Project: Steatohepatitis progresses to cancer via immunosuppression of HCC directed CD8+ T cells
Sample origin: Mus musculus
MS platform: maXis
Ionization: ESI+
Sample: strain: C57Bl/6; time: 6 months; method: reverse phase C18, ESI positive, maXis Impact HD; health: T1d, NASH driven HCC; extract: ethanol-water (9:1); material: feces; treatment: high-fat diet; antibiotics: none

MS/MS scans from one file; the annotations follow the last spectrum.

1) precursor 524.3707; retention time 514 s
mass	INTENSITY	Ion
86.0975	3
104.1073	20	C5H14NO+
124.9991	7	C2H6O4P+
184.0720	72	C5H15NO4P+
185.0759	4
258.1075	3
341.3024	8
506.3566	4
524.3699	100	C26H55NO7P+ (precursor)
2) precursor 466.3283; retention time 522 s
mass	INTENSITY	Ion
155.0098	4	C3H8O5P+
198.0511	2
294.3144	50	C20H40N+
295.3198	11
312.3250	9	C20H42NO+
313.3253	2
392.2946	4
393.2964	2
423.2885	2
425.2976	3
448.3163	5	C23H47NO5P+ loss of H2O
450.3366	4
466.3281	100	C23H49NO6P+ (precursor)
3) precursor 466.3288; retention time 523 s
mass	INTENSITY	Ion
84.0812	1
142.0258	2	C2H9NO4P+
155.0094	4	C3H8O5P+
198.0492	2
294.3138	33	C20H40N+
295.3154	4
312.3237	10
392.2875	1
423.2925	3
425.3026	3	C21H46O6P+ loss of C2H3N
448.3170	4	C23H47NO5P+ loss of H2O
450.3291	2
466.3286	100	C23H49NO6P+ (precursor)
4) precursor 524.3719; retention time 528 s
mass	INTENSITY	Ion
74.9629	7
80.9742	5	H2O3P+
90.0570	6
104.1074	29	C5H14NO+
129.0301	6	C2H10O4P+
129.1008	7
134.1018	6
137.1306	5
165.1264	5	C11H17O+
182.9522	6
184.0729	62	C5H15NO4P+
233.2368	7
245.1124	6
253.1629	6
259.1558	8	C16H21NO2+•
264.2781	6
274.1690	7
323.2055	6
323.6806	8
338.0016	6
341.3084	13	C24H39N+•
381.7670	6
414.0802	6
424.3158	6	C21H47NO5P+
437.3470	6
458.7766	8
467.1910	9
485.2440	7
505.3282	6
506.3474	10
512.7888	7
516.9837	6
521.3279	6
522.3254	13
522.8605	6
524.3687	100	C26H55NO7P+ (precursor)
5) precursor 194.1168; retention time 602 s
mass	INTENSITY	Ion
134.0682	15
135.0430	66	C8H7O2+ loss of C3H9N
149.0789	13
164.0758	12
177.0912	8	C11H13O2+ loss of NH3
190.0116	10
194.1181	100	C11H16NO2+ (precursor)
6) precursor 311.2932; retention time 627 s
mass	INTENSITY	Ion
81.0704	5	C6H9+
83.0864	9
85.1032	5
95.0856	5	C7H11+
97.0666	3
97.1005	10	C7H13+
101.0622	2
109.0993	4
111.0829	3
111.1161	5	C8H15+
121.1016	11	C9H13+
123.1159	2	C9H15+
125.0964	3	C8H13O+
129.0894	2
135.1170	9	C10H15+
137.1322	4	C10H17+
139.1139	5
143.1054	4	C8H15O2+
149.1328	9	C11H17+
157.1212	2
163.1479	6	C12H19+
165.1638	2	C12H21+
167.1404	2
171.1373	3	C10H19O2+
177.1633	3
185.1500	3
191.1783	4
195.1738	4	C13H23O+
209.1884	3
227.2020	4
247.2400	48
248.2437	7
265.2516	58	C18H33O+ loss of C2H6O
266.2549	13
270.2776	3
311.2932	100	C20H39O2+ (precursor)
7) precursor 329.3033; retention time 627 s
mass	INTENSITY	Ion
81.0731	4
83.0867	10
95.0865	4
97.1009	11	C7H13+
107.0853	5	C8H11+
111.0826	3
111.1165	10	C8H15+
121.1015	16	C9H13+
125.1301	4
135.1168	8	C10H15+
137.1334	4
139.1133	4
149.1309	10
151.1463	5
153.1262	5	C10H17O+
163.1497	5
167.1404	6
177.1681	3
205.1925	3
247.2413	27	C18H31+ loss of C2H10O3
248.2425	6
265.2507	35
266.2503	4
311.2931	100	C20H39O2+ loss of H2O
312.2953	31
8) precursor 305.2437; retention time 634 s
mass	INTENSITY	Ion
113.0599	4	C6H9O2+
121.1001	6	C9H13+
161.1333	1
203.1404	2	C12H20NaO+
209.1099	3
290.2169	2
305.2426	100	C18H34NaO2+ (precursor)
9) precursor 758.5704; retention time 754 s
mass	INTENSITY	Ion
86.0982	3
124.9977	3
184.0719	100	C9H12O4+•
424.7995	4
755.4950	5
756.4980	18
756.9954	6
758.5679	24	C42H81NO8P+ (precursor)

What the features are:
1 (524.3707): [M+H]+ of LPC 18:0, C26H54NO7P (rule-based lipid annotation).
2 (466.3283): Ion C23H49NO6P+, likely [M+H]+ of C23H48NO6P; structure open. Class: Glycerophospholipids.
Chance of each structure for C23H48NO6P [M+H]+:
- CCCCCCCCC=CCCCCCCCCNCCOP(=O)(O)OCC(O)CO (in silico), p=9%
- not listed, p=91%
3 (466.3288): Ion C23H49NO6P+, likely [M+H]+ of C23H48NO6P; structure open. Class: Glycerophospholipids.
Chance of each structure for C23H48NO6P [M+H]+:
- CCCCCCCCC=CCCCCCCCCNCCOP(=O)(O)OCC(O)CO (in silico), p=9%
- not listed, p=91%
4 (524.3719): Level 3: LPC 18:0 | C26H54NO7P | [M+H]+. The spectrum gives chain length, not branching or attachment site.
5 (194.1168): Ion formula C11H16NO2+; adduct and structure open.
6 (311.2932): Ion C20H39O2+, likely [M+H]+ of C20H38O2; structure open.
7 (329.3033): Ion C20H41O3+, likely [M+H]+ of C20H40O3; structure open.
Chance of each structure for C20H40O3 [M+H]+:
- ethyl 12-hydroxyoctadecanoate, CCCCCCC(O)CCCCCCCCCCC(=O)OCC, p=9%
- ethyl 10-hydroxyoctadecanoate, CCCCCCCCC(O)CCCCCCCCC(=O)OCC, p=7%
- ethyl 9-hydroxyoctadecanoate, CCCCCCCCCC(O)CCCCCCCC(=O)OCC, p=6%
- not listed, p=78%
8 (305.2437): Ion formula C18H34NaO2+; adduct and structure open. This ion alone may not settle the call.
9 (758.5704): Lipid: PC 34:2 (C42H80NO8P, [M+H]+). Only the total of carbons and double bonds is known.
